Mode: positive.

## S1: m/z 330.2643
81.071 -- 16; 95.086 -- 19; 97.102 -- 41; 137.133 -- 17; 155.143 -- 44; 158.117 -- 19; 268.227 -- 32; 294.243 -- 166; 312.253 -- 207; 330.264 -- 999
C18H36NO4+; most likely C18H35NO4 as [M+H]+. No structure assigned. Observed at 4.3 min.
Fragment ions: 81.071 C6H9+ | 95.086 C7H11+ | 97.102 C7H13+ | 137.133 C10H17+ loss of C8H19NO4 | 155.143 C10H19O+ loss of C8H17NO3 | 158.117 C8H16NO2+ loss of C10H20O2 | 268.227 C16H30NO2+ loss of C2H6O2 | 294.243 C18H32NO2+ loss of 2 H2O | 312.253 C18H34NO3+ loss of H2O | 330.264 precursor

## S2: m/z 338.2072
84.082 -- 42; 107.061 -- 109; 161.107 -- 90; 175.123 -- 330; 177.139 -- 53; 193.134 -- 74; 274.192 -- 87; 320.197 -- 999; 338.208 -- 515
C17H28N3O4+; most likely C17H27N3O4 as [M+H]+. No structure assigned. Class: Carboxylic acids and derivatives. Observed at 3.9 min.
Fragment ions: 107.061 C6H7N2+ | 161.107 C10H13N2+ loss of C7H15NO4 | 175.123 C11H15N2+ loss of C6H13NO4 | 177.139 C11H17N2+ loss of C6H11NO4 | 193.134 C11H17N2O+ loss of C6H11NO3 | 274.192 C16H24N3O+ loss of CH2O2 + H2O | 320.197 C17H26N3O3+ loss of H2O | 338.208 precursor

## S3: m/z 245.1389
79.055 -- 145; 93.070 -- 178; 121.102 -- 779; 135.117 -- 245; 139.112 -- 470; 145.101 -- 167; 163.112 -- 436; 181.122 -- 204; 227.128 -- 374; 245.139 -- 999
The ion is best explained as C12H21O5+. Observed at 4.0 min.
Fragment ions: 79.055 C6H7+ loss of C6H14O5 | 93.070 C7H9+ loss of C5H12O5 | 121.102 C9H13+ loss of C3H8O5 | 135.117 C10H15+ loss of C2H6O5 | 139.112 C9H15O+ loss of C3H6O4 | 145.101 C11H13+ loss of CH8O5 | 163.112 C11H15O+ loss of CH6O4 | 181.122 C11H17O2+ loss of CH2O2 + H2O | 227.128 C12H19O4+ loss of H2O | 245.139 precursor

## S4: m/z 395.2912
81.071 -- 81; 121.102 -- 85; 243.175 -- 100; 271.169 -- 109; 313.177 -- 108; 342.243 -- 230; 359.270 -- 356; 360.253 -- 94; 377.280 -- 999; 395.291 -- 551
C22H39N2O4+; most likely C22H38N2O4 as [M+H]+. No structure assigned. Observed at 4.8 min.
Fragment ions: 81.071 C6H9+ | 121.102 C9H13+ | 342.243 C22H32NO2+ loss of 2 H2O + NH3 | 359.270 C22H35N2O2+ loss of 2 H2O | 360.253 C22H34NO3+ loss of H2O + NH3 | 377.280 C22H37N2O3+ loss of H2O | 395.291 precursor

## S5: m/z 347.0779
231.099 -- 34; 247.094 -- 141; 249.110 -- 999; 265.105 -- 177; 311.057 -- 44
No annotation. Observed at 3.8 min.

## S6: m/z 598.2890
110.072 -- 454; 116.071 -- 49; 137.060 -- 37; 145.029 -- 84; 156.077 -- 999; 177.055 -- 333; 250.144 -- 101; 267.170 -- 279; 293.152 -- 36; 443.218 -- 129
Not annotated. Observed at 3.4 min.

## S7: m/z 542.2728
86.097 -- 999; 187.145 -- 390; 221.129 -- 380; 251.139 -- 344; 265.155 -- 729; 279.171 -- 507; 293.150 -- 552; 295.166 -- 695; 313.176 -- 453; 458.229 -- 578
C25H40N3O10+; most likely C25H39N3O10 as [M+H]+. No structure assigned. Class: Carboxylic acids and derivatives. Observed at 3.8 min.
Candidates for C25H39N3O10 [M+H]+, with the chance of each: 0.18 CC(C)CC(NC(=O)C(NCC(=O)C(O)C(O)C(O)CO)C(C)O)C(=O)NC(Cc1ccccc1)C(=O)O (in silico) | 0.03 CCC(C)C(NC(=O)C(NCC(=O)C(O)C(O)C(O)CO)C(C)O)C(=O)NC(Cc1ccccc1)C(=O)O (in silico) | 0.79 something else
Fragment ions: 86.097 C5H12N+ | 187.145 C9H19N2O2+ | 221.129 C12H17N2O2+ | 251.139 C13H19N2O3+ | 265.155 C14H21N2O3+ | 279.171 C15H23N2O3+ | 293.150 C15H21N2O4+ | 295.166 C15H23N2O4+ | 313.176 C15H25N2O5+ | 458.229 C24H32N3O6+ loss of CH8O4

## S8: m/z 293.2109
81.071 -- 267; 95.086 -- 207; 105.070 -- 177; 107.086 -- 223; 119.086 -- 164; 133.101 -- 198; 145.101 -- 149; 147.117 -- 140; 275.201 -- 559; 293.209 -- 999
No annotation. Observed at 4.8 min.

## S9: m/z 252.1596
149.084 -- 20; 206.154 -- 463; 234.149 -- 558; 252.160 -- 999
C14H22NO3+; most likely C14H21NO3 as [M+H]+. No structure assigned. Observed at 4.2 min.
Candidates for C14H21NO3 [M+H]+, with the chance of each: 0.10 CC(C)CC(NCCc1ccc(O)cc1)C(=O)O | 0.06 8-(5-hydroxy-6-methyl-2-pyridinyl)octanoic acid, Cc1nc(CCCCCCCC(=O)O)ccc1O | 0.05 2-[(2-hydroxy-2-phenylethyl)amino]-4-methylpentanoic acid, CC(C)CC(NCC(O)c1ccccc1)C(=O)O | 0.79 something else
Fragment ions: 206.154 C13H20NO+ loss of CH2O2 | 234.149 C14H20NO2+ loss of H2O | 252.160 precursor

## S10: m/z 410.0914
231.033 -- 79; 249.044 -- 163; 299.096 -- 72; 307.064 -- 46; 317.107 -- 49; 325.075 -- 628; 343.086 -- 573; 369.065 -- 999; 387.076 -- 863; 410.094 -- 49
Unassigned. Observed at 4.9 min.

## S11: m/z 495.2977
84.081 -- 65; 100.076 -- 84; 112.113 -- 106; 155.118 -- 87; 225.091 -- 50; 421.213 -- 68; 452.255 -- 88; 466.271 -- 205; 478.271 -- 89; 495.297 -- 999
C28H39N4O4+; most likely C28H38N4O4 as [M+H]+. No structure assigned. Class: Macrolactams. Observed at 3.3 min.
Candidates for C28H38N4O4 [M+H]+, with the chance of each: 0.18 O=C1CC2NCCCNCCCCN(CCCN1)C(=O)CCc1ccc(O)c(c1)Oc1ccc2cc1 (in silico) | 0.82 something else
Fragment ions: 84.081 C5H10N+ | 100.076 C5H10NO+ | 112.113 C7H14N+ | 155.118 C8H15N2O+ | 225.091 C15H13O2+ | 421.213 C25H29N2O4+ loss of C3H10N2 | 452.255 C26H34N3O4+ loss of C2H5N | 466.271 C27H36N3O4+ loss of CH3N | 478.271 C28H36N3O4+ loss of NH3 | 495.297 precursor

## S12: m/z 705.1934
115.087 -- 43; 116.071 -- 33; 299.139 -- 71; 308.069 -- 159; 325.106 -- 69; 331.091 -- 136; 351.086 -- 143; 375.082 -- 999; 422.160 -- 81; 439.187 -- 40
Unknown. Observed at 4.9 min.

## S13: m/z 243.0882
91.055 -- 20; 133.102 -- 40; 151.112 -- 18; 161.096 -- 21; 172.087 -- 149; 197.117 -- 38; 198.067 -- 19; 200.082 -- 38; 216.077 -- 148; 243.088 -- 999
lumichrome, Cc1cc2nc3[nH]c(=O)[nH]c(=O)c3nc2cc1C or a close isomer (C12H10N4O2, [M+H]+). Class: Pteridines and derivatives. Observed at 4.3 min.
Candidates for C12H10N4O2 [M+H]+, with the chance of each: 0.37 lumichrome, Cc1cc2nc3[nH]c(=O)[nH]c(=O)c3nc2cc1C | 0.05 8,9-dimethyl-1H-pyrimido[5,4-c]cinnoline-2,4-dione, Cc1cc2nnc3c(=O)[nH]c(=O)[nH]c3c2cc1C | 0.58 something else
Fragment ions: 91.055 C7H7+ loss of C5H4N4O2 | 172.087 C10H10N3+ loss of C2HNO2 | 198.067 C11H8N3O+ loss of CH3NO | 200.082 C11H10N3O+ loss of HNCO | 216.077 C11H10N3O2+ loss of HCN | 243.088 precursor

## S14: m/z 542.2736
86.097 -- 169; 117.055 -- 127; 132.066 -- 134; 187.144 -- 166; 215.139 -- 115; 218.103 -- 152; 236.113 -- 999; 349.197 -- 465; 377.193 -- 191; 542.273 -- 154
C25H40N3O10+; most likely C25H39N3O10 as [M+H]+. No structure assigned. Class: Carboxylic acids and derivatives. Observed at 4.0 min.
Candidates for C25H39N3O10 [M+H]+, with the chance of each: 0.08 CCC(C)C(NC(=O)C(NCC(=O)C(O)C(O)C(O)CO)C(C)O)C(=O)NC(Cc1ccccc1)C(=O)O (in silico) | 0.07 CC(C)CC(NC(=O)C(NCC(=O)C(O)C(O)C(O)CO)C(C)O)C(=O)NC(Cc1ccccc1)C(=O)O (in silico) | 0.85 something else
Fragment ions: 86.097 C5H12N+ | 117.055 C5H9O3+ | 132.066 C5H10NO3+ | 187.144 C9H19N2O2+ | 215.139 C10H19N2O3+ | 218.103 C9H16NO5+ | 236.113 C9H18NO6+ | 349.197 C15H29N2O7+ loss of C10H11NO3 | 377.193 C16H29N2O8+ loss of C9H11NO2 | 542.273 precursor

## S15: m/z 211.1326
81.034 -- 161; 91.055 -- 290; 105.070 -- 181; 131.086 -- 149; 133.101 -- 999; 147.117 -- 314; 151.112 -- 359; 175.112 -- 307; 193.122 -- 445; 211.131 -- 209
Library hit: Jasmonic acid; C12H18O3; [M+H]+; CCC=CCC1C(=O)CCC1CC(=O)O. Regioisomers cannot be ruled out by MS2. Class: Lipids and lipid-like molecules > Fatty Acyls. Observed at 3.4 min.
Fragment ions: 91.055 C7H7+ loss of C5H12O3 | 105.070 C8H9+ loss of C4H10O3 | 131.086 C10H11+ loss of C2H8O3 | 133.101 C10H13+ loss of C2H6O3 | 147.117 C11H15+ loss of CH2O2 + H2O | 151.112 C10H15O+ loss of C2H4O2 | 175.112 C12H15O+ loss of 2 H2O | 193.122 C12H17O2+ loss of H2O | 211.131 precursor

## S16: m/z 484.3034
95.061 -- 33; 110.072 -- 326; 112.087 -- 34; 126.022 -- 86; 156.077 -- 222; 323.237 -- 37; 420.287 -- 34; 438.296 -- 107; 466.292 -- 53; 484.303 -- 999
Level 4: C24H41N3O7 | [M+H]+. Observed at 4.8 min.
Fragment ions: 95.061 C5H7N2+ | 110.072 C5H8N3+ | 112.087 C5H10N3+ | 156.077 C6H10N3O2+ | 323.237 C23H31O+ loss of CH11N3O6 | 420.287 C23H38N3O4+ loss of CH2O2 + H2O | 438.296 C23H40N3O5+ loss of CH2O2 | 466.292 C24H40N3O6+ loss of H2O | 484.303 precursor

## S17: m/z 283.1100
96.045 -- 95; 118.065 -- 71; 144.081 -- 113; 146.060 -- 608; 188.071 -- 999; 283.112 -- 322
Composition C16H15N2O3+; not identified further. Observed at 3.2 min.
Candidates for C16H15N2O3 [M]+, with the chance of each: 0.23 O=C(O)C(Cc1c[nH]c2ccccc12)[n+]1cccc(O)c1 (in silico) | 0.77 something else
Fragment ions: 96.045 C5H6NO+ loss of C11H9NO2 | 118.065 C8H8N+ loss of C8H7NO3 | 144.081 C10H10N+ loss of C6H5NO3 | 146.060 C9H8NO+ loss of C7H7NO2 | 188.071 C11H10NO2+ loss of C5H5NO

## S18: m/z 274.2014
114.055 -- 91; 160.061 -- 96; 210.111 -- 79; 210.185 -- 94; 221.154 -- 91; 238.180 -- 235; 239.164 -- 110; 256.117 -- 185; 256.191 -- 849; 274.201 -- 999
Formula C14H27NO4 ([M+H]+), rings plus double bonds: 2. No structure assigned. Observed at 3.4 min.
Fragment ions: 114.055 C5H8NO2+ loss of C9H20O2 | 160.061 C6H10NO4+ loss of C8H18 | 210.185 C13H24NO+ loss of CH2O2 + H2O | 221.154 C14H21O2+ loss of 2 H2O + NH3 | 238.180 C14H24NO2+ loss of 2 H2O | 239.164 C14H23O3+ loss of H2O + NH3 | 256.191 C14H26NO3+ loss of H2O | 274.201 precursor

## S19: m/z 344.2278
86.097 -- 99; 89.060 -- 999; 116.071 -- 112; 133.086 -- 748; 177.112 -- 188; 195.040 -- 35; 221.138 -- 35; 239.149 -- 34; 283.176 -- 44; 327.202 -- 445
[M+NH4]+ of C14H30O8: heptaethylene glycol, OCCOCCOCCOCCOCCOCCOCCO. Class: Organooxygen compounds. Observed at 3.1 min.
Candidates for C14H30O8 [M+NH4]+, with the chance of each: 0.95 heptaethylene glycol, OCCOCCOCCOCCOCCOCCOCCO | 0.05 something else
Fragment ions: 89.060 C4H9O2+ | 133.086 C6H13O3+ | 177.112 C8H17O4+ loss of C6H17NO4 | 283.176 C12H27O7+ loss of C2H7NO | 327.202 C14H31O8+ loss of NH3

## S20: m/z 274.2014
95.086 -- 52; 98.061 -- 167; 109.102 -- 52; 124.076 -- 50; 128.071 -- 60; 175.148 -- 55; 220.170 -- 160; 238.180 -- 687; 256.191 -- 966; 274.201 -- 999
C14H28NO4+; most likely C14H27NO4 as [M+H]+. No structure assigned. Observed at 3.6 min.
Fragment ions: 95.086 C7H11+ loss of C7H17NO4 | 98.061 C5H8NO+ loss of C9H20O3 | 109.102 C8H13+ loss of C6H15NO4 | 124.076 C7H10NO+ loss of C7H18O3 | 128.071 C6H10NO2+ loss of C8H18O2 | 175.148 C13H19+ loss of CH9NO4 | 220.170 C14H22NO+ loss of 3 H2O | 238.180 C14H24NO2+ loss of 2 H2O | 256.191 C14H26NO3+ loss of H2O | 274.201 precursor

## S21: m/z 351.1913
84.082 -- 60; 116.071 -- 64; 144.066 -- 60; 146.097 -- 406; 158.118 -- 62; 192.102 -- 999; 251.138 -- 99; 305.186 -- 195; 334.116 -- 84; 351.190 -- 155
C18H27N2O5+; most likely C18H26N2O5 as [M+H]+. No structure assigned. Class: Carboxylic acids and derivatives. Observed at 3.8 min.
Candidates for C18H26N2O5 [M+H]+, with the chance of each: 0.07 CC(C)CC(NC(=O)C(C)NC(Cc1ccccc1)C(=O)O)C(=O)O (in silico) | 0.06 CCC(C)C(NC(=O)C(C)NC(Cc1ccccc1)C(=O)O)C(=O)O (in silico) | 0.87 something else
Fragment ions: 84.082 C5H10N+ | 116.071 C5H10NO2+ | 144.066 C6H10NO3+ | 146.097 C10H12N+ | 158.118 C8H16NO2+ loss of C10H11NO3 | 192.102 C11H14NO2+ loss of C7H13NO3 | 305.186 C17H25N2O3+ loss of CH2O2 | 351.190 precursor

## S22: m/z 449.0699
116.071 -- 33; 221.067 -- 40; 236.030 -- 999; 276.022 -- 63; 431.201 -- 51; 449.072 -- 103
No confident match or formula. Observed at 3.4 min.

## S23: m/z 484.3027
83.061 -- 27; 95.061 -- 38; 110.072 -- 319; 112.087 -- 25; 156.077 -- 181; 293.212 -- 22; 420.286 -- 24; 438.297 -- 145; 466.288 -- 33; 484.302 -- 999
Level 3: related to the [M+H]+ ion of a known compound, CCCCCCCCCCCC(=O)NC(Cc1c[nH]cn1)C(=O)O, with +C6H10O4 (+146.0579 Da). That gives C24H41N3O7 ([M+H]+). The link is tentative. Observed at 4.9 min.
Fragment ions: 83.061 C4H7N2+ | 95.061 C5H7N2+ | 110.072 C5H8N3+ | 112.087 C5H10N3+ | 156.077 C6H10N3O2+ | 438.297 C23H40N3O5+ loss of CH2O2 | 484.302 precursor

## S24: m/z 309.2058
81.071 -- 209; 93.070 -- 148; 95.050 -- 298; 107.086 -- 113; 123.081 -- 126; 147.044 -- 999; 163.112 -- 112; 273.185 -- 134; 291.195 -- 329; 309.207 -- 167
Composition C18H29O4+; not identified further. Observed at 4.9 min.
Fragment ions: 81.071 C6H9+ | 93.070 C7H9+ | 95.050 C6H7O+ | 107.086 C8H11+ | 123.081 C8H11O+ loss of C10H18O3 | 147.044 C9H7O2+ loss of C9H22O2 | 163.112 C11H15O+ loss of C7H14O3 | 273.185 C18H25O2+ loss of 2 H2O | 291.195 C18H27O3+ loss of H2O | 309.207 precursor

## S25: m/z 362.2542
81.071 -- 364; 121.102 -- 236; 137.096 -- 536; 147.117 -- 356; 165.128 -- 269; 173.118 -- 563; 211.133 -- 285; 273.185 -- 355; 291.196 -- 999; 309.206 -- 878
Composition C18H36NO6+; not identified further. Observed at 4.9 min.
Fragment ions: 81.071 C6H9+ | 121.102 C9H13+ | 137.096 C9H13O+ | 147.117 C11H15+ | 165.128 C11H17O+ loss of C7H19NO5 | 173.118 C9H17O3+ loss of C9H19NO3 | 273.185 C18H25O2+ loss of H11NO4 | 291.196 C18H27O3+ loss of H9NO3 | 309.206 C18H29O4+ loss of 2 H2O + NH3

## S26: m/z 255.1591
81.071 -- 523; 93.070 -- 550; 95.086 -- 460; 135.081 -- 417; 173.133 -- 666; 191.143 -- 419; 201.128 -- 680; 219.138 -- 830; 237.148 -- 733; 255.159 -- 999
Composition C14H23O4+; not identified further. Observed at 4.5 min.
Fragment ions: 81.071 C6H9+ loss of C8H14O4 | 93.070 C7H9+ loss of C7H14O4 | 95.086 C7H11+ loss of C7H12O4 | 135.081 C9H11O+ loss of C5H12O3 | 173.133 C13H17+ loss of CH6O4 | 191.143 C13H19O+ loss of CH2O2 + H2O | 201.128 C14H17O+ loss of 3 H2O | 219.138 C14H19O2+ loss of 2 H2O | 237.148 C14H21O3+ loss of H2O | 255.159 precursor

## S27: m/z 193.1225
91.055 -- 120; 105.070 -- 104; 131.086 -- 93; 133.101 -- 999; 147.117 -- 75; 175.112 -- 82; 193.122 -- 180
Composition C12H17O2+; not identified further. Observed at 3.2 min.
Fragment ions: 91.055 C7H7+ loss of C5H10O2 | 105.070 C8H9+ loss of C4H8O2 | 131.086 C10H11+ loss of C2H6O2 | 133.101 C10H13+ loss of C2H4O2 | 147.117 C11H15+ loss of CH2O2 | 175.112 C12H15O+ loss of H2O | 193.122 precursor

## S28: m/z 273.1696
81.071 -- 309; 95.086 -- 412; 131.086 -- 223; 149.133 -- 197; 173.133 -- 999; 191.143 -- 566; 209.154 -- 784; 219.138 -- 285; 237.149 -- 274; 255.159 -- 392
C14H25O5+; most likely C14H24O5 as [M+H]+. No structure assigned. Observed at 4.6 min.
Fragment ions: 81.071 C6H9+ loss of C8H16O5 | 95.086 C7H11+ loss of C7H14O5 | 131.086 C10H11+ loss of C4H14O5 | 149.133 C11H17+ loss of C3H8O5 | 173.133 C13H17+ loss of CH8O5 | 191.143 C13H19O+ loss of CH6O4 | 209.154 C13H21O2+ loss of CH2O2 + H2O | 219.138 C14H19O2+ loss of 3 H2O | 237.149 C14H21O3+ loss of 2 H2O | 255.159 C14H23O4+ loss of H2O

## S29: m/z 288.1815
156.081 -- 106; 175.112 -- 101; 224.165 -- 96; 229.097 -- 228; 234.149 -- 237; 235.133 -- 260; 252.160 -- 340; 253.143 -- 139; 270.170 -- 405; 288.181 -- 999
Tentative composition C14H26NO5+. Observed at 3.4 min.
Fragment ions: 156.081 C11H10N+ loss of C3H16O5 | 175.112 C12H15O+ loss of C2H11NO4 | 224.165 C13H22NO2+ loss of CH2O2 + H2O | 234.149 C14H20NO2+ loss of 3 H2O | 235.133 C14H19O3+ loss of 2 H2O + NH3 | 252.160 C14H22NO3+ loss of 2 H2O | 253.143 C14H21O4+ loss of H2O + NH3 | 270.170 C14H24NO4+ loss of H2O | 288.181 precursor

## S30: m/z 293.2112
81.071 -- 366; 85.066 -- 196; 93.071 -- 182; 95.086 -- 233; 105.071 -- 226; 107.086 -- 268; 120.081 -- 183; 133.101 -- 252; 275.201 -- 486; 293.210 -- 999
Not annotated. Observed at 4.7 min.

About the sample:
Species: Mus musculus
Acquired on: Q Exactive
Study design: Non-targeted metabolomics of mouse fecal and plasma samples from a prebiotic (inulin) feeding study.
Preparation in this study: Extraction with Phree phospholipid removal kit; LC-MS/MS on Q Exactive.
Extract: Phree phospholipid removal kit
Treatment: inulin prebiotic
Material: feces
Title: Plasma and Fecal Samples
Repository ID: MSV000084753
